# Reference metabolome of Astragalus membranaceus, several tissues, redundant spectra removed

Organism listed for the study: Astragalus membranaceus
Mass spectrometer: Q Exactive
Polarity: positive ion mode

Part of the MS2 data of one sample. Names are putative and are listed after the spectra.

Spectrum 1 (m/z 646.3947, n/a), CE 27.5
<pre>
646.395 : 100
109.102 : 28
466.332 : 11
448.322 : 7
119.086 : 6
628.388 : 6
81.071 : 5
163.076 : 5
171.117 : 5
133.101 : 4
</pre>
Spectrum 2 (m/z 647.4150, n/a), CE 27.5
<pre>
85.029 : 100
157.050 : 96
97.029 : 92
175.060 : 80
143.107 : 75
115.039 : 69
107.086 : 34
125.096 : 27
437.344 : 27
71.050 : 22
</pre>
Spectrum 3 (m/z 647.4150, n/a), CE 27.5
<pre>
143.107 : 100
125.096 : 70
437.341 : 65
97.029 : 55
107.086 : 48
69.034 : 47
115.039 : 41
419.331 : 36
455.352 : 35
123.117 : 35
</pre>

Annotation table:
1 (646.3947): Fragments: 466.332 C30H44NO3+, 448.322 C30H42NO2+, 109.102 C8H13+. The ion is C36H56NO9+.
2 (647.4150): The ion is C37H59O9+.
3 (647.4150): The ion is C37H59O9+.
